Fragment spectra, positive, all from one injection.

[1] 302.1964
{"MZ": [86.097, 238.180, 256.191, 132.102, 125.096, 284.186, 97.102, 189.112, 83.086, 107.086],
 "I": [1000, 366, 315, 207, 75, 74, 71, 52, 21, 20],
 "ion": ["C5H12N+", "C14H24NO2+ loss of CH2O2 + H2O", "C14H26NO3+ loss of CH2O2", "C6H14NO2+", "C8H13O+", "C15H26NO4+ loss of H2O", "", "", "", ""]}
ID: Level 3: related to the [M+H]+ ion of 3-hydroxypentanoyl leucine, CCC(O)CC(=O)NC(CC(C)C)C(=O)O, with +C4H6O (+70.0419 Da). Ion C15H28NO5+, neutral C15H27NO5. The link is tentative. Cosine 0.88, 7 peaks. RT 5.7 min.

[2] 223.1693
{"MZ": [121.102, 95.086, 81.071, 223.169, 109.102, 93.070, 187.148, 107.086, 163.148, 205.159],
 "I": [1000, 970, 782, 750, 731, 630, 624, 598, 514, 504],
 "ion": ["C9H13+", "C7H11+", "C6H9+", "C14H23O2+ precursor", "C8H13+", "C7H9+", "C14H19+ loss of 2 H2O", "C8H11+", "C12H19+ loss of C2H4O2", "C14H21O+ loss of H2O"]}
ID: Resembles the [M+H]+ spectrum of FA 18:3 (m/z 279.2319); the precursor differs by -C4H8. Ion C14H23O2+, neutral C14H22O2. Suggests C4H8 fewer (shorter chain). The formula is firmer than the structure. RT 5.1 min.

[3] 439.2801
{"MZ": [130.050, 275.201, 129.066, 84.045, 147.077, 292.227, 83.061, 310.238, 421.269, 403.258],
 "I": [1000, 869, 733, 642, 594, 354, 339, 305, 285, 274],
 "ion": ["C5H8NO3+", "C18H27O2+", "C5H9N2O2+", "C4H6NO+", "C5H11N2O3+", "C18H30NO2+", "C4H7N2+", "C18H32NO3+", "C23H37N2O5+ loss of H2O", "C23H35N2O4+ loss of 2 H2O"]}
ID: Ion formula C23H39N2O6+; adduct and structure open. Another ion of the same compound would help confirm this. Confidence 0.95. RT 6.4 min.

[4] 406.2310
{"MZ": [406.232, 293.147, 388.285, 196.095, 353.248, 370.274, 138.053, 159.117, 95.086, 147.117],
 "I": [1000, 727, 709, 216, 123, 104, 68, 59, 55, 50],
 "ion": ["C19H33N3NaO5+ precursor", "C13H22N2NaO4+", "", "C8H15NNaO3+", "", "", "C5H9NNaO2+", "C12H15+", "C7H11+", "C11H15+"]}
ID: Likely formula C19H33N3O5 ([M+Na]+, ion C19H33N3NaO5+). Confidence 0.98. RT 5.3 min.

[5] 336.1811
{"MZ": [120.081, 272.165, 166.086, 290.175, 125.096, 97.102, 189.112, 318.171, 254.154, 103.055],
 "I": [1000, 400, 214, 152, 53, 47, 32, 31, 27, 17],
 "ion": ["C8H10N+", "C17H22NO2+ loss of CH2O2 + H2O", "C9H12NO2+", "C17H24NO3+ loss of CH2O2", "C8H13O+", "C7H13+", "", "C18H24NO4+ loss of H2O", "", ""]}
ID: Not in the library, but it fragments like 3-hydroxynonanoyl phenylalanine (CCCCCCC(O)CC(=O)NC(Cc1ccccc1)C(=O)O) offset by +13.9793 = +O -H2. Likely C18H25NO5, observed as [M+H]+. The link is tentative. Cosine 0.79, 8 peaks. RT 5.9 min.

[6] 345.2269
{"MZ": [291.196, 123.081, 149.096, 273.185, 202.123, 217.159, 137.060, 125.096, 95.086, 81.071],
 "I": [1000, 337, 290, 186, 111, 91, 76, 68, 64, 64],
 "ion": ["C18H27O3+ loss of 3 H2O", "C8H11O+", "C10H13O+", "C18H25O2+ loss of H8O4", "", "C15H21O+", "C8H9O2+", "C8H13O+", "C7H11+", "C6H9+"]}
ID: Likely formula C18H32O6 ([M+H]+, ion C18H33O6+). Confidence 0.96. RT 5.3 min.
Possible structures for C18H32O6 [M+H]+ (probability): delta14-9-PhytoF, CCC(O)C=CC(O)C1CC(O)C(CCCCCCCC(=O)O)O1: 0.08; FA 18:2+4O, CCC(O)C1CC(O)C(C=CC(O)CCCCCCCC(=O)O)O1: 0.05; delta14-10-PhytoF, CCC(O)C=CC1OC(C(O)CCCCCCCC(=O)O)CC1O: 0.04; other: 0.83

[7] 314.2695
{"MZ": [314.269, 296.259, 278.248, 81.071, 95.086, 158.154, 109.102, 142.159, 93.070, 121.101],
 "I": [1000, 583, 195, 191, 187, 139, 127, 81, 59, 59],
 "ion": ["C18H36NO3+ precursor", "C18H34NO2+ loss of H2O", "C18H32NO+ loss of 2 H2O", "C6H9+", "C7H11+", "C9H20NO+", "C8H13+", "C9H20N+", "C7H9+", "C9H13+"]}
ID: Ion formula C18H36NO3+; adduct and structure open. Confidence 0.99. RT 6.1 min.

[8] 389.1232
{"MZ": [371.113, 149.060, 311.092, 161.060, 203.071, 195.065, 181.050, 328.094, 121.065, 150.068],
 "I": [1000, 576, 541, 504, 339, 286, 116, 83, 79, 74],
 "ion": ["C20H19O7+ loss of H2O", "C9H9O2+", "C18H15O5+ loss of C2H6O3", "C10H9O2+", "C12H11O3+", "C10H11O4+", "C9H9O4+", "", "C8H9O+", ""]}
ID: Ion formula C20H21O8+; adduct and structure open. Confidence 0.97. RT 5.5 min.

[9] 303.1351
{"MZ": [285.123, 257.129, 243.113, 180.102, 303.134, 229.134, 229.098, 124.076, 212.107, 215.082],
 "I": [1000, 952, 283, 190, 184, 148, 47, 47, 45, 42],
 "ion": ["C16H17N2O3+ loss of H2O", "C15H17N2O2+ loss of CH2O2", "C14H15N2O2+ loss of C2H4O2", "C10H14NO2+", "C16H19N2O4+ precursor", "C14H17N2O+ loss of C2H2O3", "C13H13N2O2+ loss of C3H6O2", "C7H10NO+", "C14H14NO+ loss of C2H5NO3", "C12H11N2O2+ loss of C4H8O2"]}
ID: Ion formula C16H19N2O4+; adduct and structure open. Confidence 1.00. RT 5.1 min.

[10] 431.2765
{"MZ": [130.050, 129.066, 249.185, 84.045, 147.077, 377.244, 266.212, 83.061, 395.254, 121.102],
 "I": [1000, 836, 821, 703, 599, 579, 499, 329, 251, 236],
 "ion": ["C5H8NO3+", "C5H9N2O2+", "C16H25O2+", "C4H6NO+", "C5H11N2O3+", "C21H33N2O4+ loss of 3 H2O", "C16H28NO2+", "C4H7N2+", "C21H35N2O5+ loss of 2 H2O", "C9H13+"]}
ID: Likely formula C21H38N2O7 ([M+H]+, ion C21H39N2O7+). Likely class: Carboxylic acids and derivatives. Confidence 0.99. RT 5.5 min.

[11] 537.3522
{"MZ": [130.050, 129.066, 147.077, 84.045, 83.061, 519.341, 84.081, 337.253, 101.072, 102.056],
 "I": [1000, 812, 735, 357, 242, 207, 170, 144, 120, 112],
 "ion": ["C5H8NO3+", "C5H9N2O2+", "C5H11N2O3+", "C4H6NO+", "C4H7N2+", "C29H47N2O6+ loss of H2O", "C5H10N+", "", "C4H9N2O+", "C4H8NO2+"]}
ID: [M+H]+ of Gln-CA (C29H48N2O7); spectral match. C1CC(O)CC2CC(O)C3C(CC(O)C4(C)C(C(C)CCC(=O)NC(CCC(N)=O)C(=O)O)CCC34)C12C The isomer Gln-aMCA (CC(CCC(=O)NC(CCC(N)=O)C(=O)O)C1CCC2C3C(O)C(O)C4CC(O)CCC4(C)C3CCC12C) fits about as well. RT 5.6 min.

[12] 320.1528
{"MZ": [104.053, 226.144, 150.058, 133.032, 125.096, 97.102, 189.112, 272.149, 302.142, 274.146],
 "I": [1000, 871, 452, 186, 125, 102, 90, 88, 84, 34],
 "ion": ["C4H10NS+", "C12H20NO3+ loss of C2H6O2S", "C5H12NO2S+", "C5H9O2S+", "C8H13O+", "C7H13+", "C9H17O4+", "C13H22NO5+ loss of CH4S", "C14H24NO4S+ loss of H2O", ""]}
ID: Likely formula C14H25NO5S ([M+H]+, ion C14H26NO5S+). Likely class: Carboxylic acids and derivatives. Confidence 1.00. RT 5.1 min.
Possible structures for C14H25NO5S [M+H]+ (probability): CSCCC(NC(=O)CCCCCCCC(=O)O)C(=O)O (in silico): 0.22; other: 0.78

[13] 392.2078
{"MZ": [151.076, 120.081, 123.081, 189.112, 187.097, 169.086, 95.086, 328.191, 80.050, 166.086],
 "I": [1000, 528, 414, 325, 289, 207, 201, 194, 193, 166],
 "ion": ["C9H11O2+", "C8H10N+", "C8H11O+", "C9H17O4+", "C9H15O4+", "C9H13O3+", "C7H11+", "C20H26NO3+ loss of CH2O2 + H2O", "C5H6N+", "C9H12NO2+"]}
ID: Ion formula probably C21H30NO6+. Confidence 0.90. RT 6.2 min.

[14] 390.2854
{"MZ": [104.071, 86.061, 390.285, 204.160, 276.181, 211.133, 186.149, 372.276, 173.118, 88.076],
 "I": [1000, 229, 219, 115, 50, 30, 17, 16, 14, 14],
 "ion": ["C4H10NO2+", "C4H8NO+", "C20H40NO6+ precursor", "C10H22NO3+", "C13H26NO5+", "", "", "", "", ""]}
ID: Ion formula probably C20H40NO6+. Another ion of the same compound would help confirm this. Confidence 0.65. RT 5.2 min.

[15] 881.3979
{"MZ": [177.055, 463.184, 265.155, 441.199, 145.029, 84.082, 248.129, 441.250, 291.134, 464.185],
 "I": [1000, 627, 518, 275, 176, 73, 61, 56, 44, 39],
 "ion": ["C10H9O3+", "", "C14H21N2O3+", "", "C9H5O2+", "C5H10N+", "C14H18NO3+", "", "C15H19N2O4+", ""]}
ID: Ion formula C48H57N4O12+; adduct and structure open. Confidence 0.97. RT 5.4 min.
Possible structures for C24H28N2O6 [2M+H]+ (probability): Diferuloyl putrescine, COc1cc(C=CC(=O)NCCCCNC(=O)C=Cc2ccc(O)c(OC)c2)ccc1O: 0.30; other: 0.70

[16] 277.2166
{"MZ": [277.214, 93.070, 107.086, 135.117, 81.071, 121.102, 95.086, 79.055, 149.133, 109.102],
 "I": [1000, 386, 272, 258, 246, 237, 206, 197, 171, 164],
 "ion": ["C18H29O2+ precursor", "C7H9+", "C8H11+", "C10H15+", "C6H9+", "C9H13+", "C7H11+", "C6H7+", "C11H17+", "C8H13+"]}
ID: Lipid FA 18:4 (C18H28O2, [M+H]+), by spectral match. RT 6.4 min.

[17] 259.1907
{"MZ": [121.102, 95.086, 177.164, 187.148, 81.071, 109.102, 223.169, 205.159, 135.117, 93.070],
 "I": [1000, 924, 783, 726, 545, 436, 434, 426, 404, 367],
 "ion": ["C9H13+", "C7H11+", "C13H21+ loss of CH6O4", "C14H19+ loss of H8O4", "C6H9+", "C8H13+", "C14H23O2+ loss of 2 H2O", "C14H21O+ loss of 3 H2O", "C10H15+", "C7H9+"]}
ID: Likely formula C14H26O4 ([M+H]+, ion C14H27O4+). Confidence 0.89. RT 5.1 min.

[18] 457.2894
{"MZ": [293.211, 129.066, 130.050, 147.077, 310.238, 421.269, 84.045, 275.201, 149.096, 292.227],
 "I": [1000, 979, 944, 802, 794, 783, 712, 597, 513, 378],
 "ion": ["C18H29O3+", "C5H9N2O2+", "C5H8NO3+", "C5H11N2O3+", "C18H32NO3+", "C23H37N2O5+ loss of 2 H2O", "C4H6NO+", "C18H27O2+", "C10H13O+", "C18H30NO2+"]}
ID: Likely formula C23H40N2O7 ([M+H]+, ion C23H41N2O7+). Confidence 0.96. RT 6.5 min.

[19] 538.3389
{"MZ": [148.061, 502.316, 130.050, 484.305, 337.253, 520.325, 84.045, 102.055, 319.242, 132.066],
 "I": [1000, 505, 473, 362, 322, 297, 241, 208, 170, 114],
 "ion": ["C5H10NO4+", "C29H44NO6+ loss of 2 H2O", "C5H8NO3+", "C29H42NO5+ loss of 3 H2O", "", "", "C4H6NO+", "C4H8NO2+", "", "C5H10NO3+"]}
ID: Likely formula C29H47NO8 ([M+H]+, ion C29H48NO8+). Confidence 0.95. RT 5.8 min.

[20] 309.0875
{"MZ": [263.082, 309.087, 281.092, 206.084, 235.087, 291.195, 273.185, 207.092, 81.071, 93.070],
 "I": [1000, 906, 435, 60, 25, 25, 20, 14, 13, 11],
 "ion": ["C16H11N2O2+ loss of CH2O2", "C17H13N2O4+ precursor", "C16H13N2O3+ loss of CO", "", "", "", "", "", "", ""]}
ID: Ion formula C17H13N2O4+; adduct and structure open. Confidence 1.00. RT 5.4 min.

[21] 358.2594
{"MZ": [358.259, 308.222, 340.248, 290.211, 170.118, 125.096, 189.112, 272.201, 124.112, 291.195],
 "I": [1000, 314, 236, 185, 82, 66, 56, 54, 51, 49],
 "ion": ["C19H36NO5+ precursor", "C18H30NO3+ loss of CH6O2", "C19H34NO4+ loss of H2O", "C18H28NO2+ loss of CH8O3", "C9H16NO2+", "C8H13O+", "C9H17O4+", "C18H26NO+ loss of CH10O4", "C8H14N+", "C18H27O3+ loss of CH9NO2"]}
ID: Likely formula C19H35NO5 ([M+H]+, ion C19H36NO5+). Confidence 0.88. RT 5.7 min.

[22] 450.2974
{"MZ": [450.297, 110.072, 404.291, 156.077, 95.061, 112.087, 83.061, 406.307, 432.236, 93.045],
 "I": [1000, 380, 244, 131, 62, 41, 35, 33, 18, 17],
 "ion": ["C24H40N3O5+ precursor", "C5H8N3+", "C23H38N3O3+ loss of CH2O2", "C6H10N3O2+", "C5H7N2+", "C5H10N3+", "C4H7N2+", "", "", "C5H5N2+"]}
ID: Level 3: related to FA 18:2 amide of histidine, with +O2 (+31.9898 Da). Likely C24H39N3O5, observed as [M+H]+. Treat the relationship as a lead only. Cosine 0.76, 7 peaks. RT 5.8 min.

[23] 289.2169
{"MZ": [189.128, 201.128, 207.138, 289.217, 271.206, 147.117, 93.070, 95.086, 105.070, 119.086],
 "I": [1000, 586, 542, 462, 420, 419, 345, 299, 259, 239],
 "ion": ["C13H17O+", "C14H17O+ loss of C5H12O", "C13H19O2+ loss of C6H10", "C19H29O2+ precursor", "C19H27O+ loss of H2O", "C11H15+", "C7H9+", "C7H11+", "C8H9+", "C9H11+"]}
ID: Ion formula C19H29O2+; adduct and structure open. Confidence 1.00. RT 6.3 min.

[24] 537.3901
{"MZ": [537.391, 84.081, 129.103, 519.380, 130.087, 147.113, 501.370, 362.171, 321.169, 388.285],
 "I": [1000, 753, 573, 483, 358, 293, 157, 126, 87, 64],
 "ion": ["C30H53N2O6+ precursor", "C5H10N+", "C6H13N2O+", "C30H51N2O5+ loss of H2O", "C6H12NO2+", "C6H15N2O2+", "C30H49N2O4+ loss of 2 H2O", "", "C18H25O5+", "C24H38NO3+"]}
ID: Likely formula C30H52N2O6 ([M+H]+, ion C30H53N2O6+). Likely class: Steroids and steroid derivatives. Confidence 0.95. RT 5.0 min.
Possible structures for C30H52N2O6 [M+H]+ (probability): Lys-bMCA, CC(CCC(=O)NC(CCCCN)C(=O)O)C1CCC2C3C(O)C(O)C4CC(O)CCC4(C)C3CCC12C (in silico): 0.07; Lys-CA, CC(CCC(=O)NC(CCCCN)C(=O)O)C1CCC2C3C(O)CC4CC(O)CCC4(C)C3CC(O)C12C: 0.05; other: 0.88

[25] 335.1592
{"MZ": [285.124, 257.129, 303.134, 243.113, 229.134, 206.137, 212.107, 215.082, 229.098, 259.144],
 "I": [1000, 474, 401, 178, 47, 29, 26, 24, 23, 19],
 "ion": ["C16H17N2O3+ loss of CH6O2", "C15H17N2O2+ loss of C2H6O3", "C16H19N2O4+ loss of CH4O", "C14H15N2O2+ loss of C3H8O3", "C14H17N2O+", "", "", "", "", ""]}
ID: Likely formula C17H22N2O5 ([M+H]+, ion C17H23N2O5+). Confidence 0.93. RT 5.1 min.

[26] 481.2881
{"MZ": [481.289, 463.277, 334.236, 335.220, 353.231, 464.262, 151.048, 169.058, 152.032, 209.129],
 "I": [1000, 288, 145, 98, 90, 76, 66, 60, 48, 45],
 "ion": ["C23H42N2NaO7+ precursor", "C23H40N2NaO6+ loss of H2O", "C18H33NNaO3+", "", "", "C23H39NNaO7+ loss of NH3", "C5H8N2NaO2+", "C5H10N2NaO3+", "C5H7NNaO3+", "C11H17N2O2+"]}
ID: Likely formula C23H42N2O7 ([M+Na]+, ion C23H42N2NaO7+). Confidence 0.98. RT 5.9 min.

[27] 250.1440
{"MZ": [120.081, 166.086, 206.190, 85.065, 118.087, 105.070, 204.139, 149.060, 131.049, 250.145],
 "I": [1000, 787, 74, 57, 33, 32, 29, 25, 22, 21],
 "ion": ["C8H10N+", "C9H12NO2+ loss of C5H8O", "", "C5H9O+", "", "", "", "", "", "C14H20NO3+ precursor"]}
ID: Ion formula C14H20NO3+; adduct and structure open. Confidence 1.00. RT 5.8 min.

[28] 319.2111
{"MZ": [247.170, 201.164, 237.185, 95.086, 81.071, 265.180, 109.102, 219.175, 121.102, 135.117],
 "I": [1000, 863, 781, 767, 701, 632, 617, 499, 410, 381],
 "ion": ["C16H23O2+ loss of H8O4", "C15H21+", "C15H25O2+ loss of CH6O4", "C7H11+", "C6H9+", "C16H25O3+ loss of 3 H2O", "C8H13+", "C15H23O+", "C9H13+", "C10H15+"]}
ID: Likely formula C16H30O6 ([M+H]+, ion C16H31O6+). Confidence 0.98. RT 5.4 min.
Possible structures for C16H30O6 [M+H]+ (probability): 7,8-dihydroxyhexadecanedioic acid, O=C(O)CCCCCCCC(O)C(O)CCCCCC(=O)O: 0.23; other: 0.77

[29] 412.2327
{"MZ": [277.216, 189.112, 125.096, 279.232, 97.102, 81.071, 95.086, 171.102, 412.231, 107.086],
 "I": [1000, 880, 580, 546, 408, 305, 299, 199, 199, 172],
 "ion": ["C18H29O2+", "C9H17O4+", "C8H13O+", "C18H31O2+", "C7H13+", "C6H9+", "C7H11+", "C9H15O3+", "C21H34NO7+ precursor", "C8H11+"]}
ID: Formula C21H33NO7 ([M+H]+), rings plus double bonds: 6. No structure assigned. RT 5.6 min.

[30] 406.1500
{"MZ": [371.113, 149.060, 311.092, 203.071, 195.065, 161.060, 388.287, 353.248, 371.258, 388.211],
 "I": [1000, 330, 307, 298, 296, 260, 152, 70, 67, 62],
 "ion": ["C20H19O7+ loss of H2O + NH3", "C9H9O2+", "C18H15O5+ loss of C2H9NO3", "C12H11O3+", "C10H11O4+", "C10H9O2+", "", "", "", ""]}
ID: Likely formula C20H20O8 ([M+NH4]+, ion C20H24NO8+). Confidence 0.95. RT 5.5 min.

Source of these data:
Organism or sample type: Mus musculus
Mass spectrometer: Q Exactive
Study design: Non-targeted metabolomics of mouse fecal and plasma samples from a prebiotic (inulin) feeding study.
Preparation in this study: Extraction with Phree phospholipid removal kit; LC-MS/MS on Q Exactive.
Sample metadata: extract: Phree phospholipid removal kit; material: feces; treatment: inulin prebiotic
Dataset: Plasma and Fecal Samples
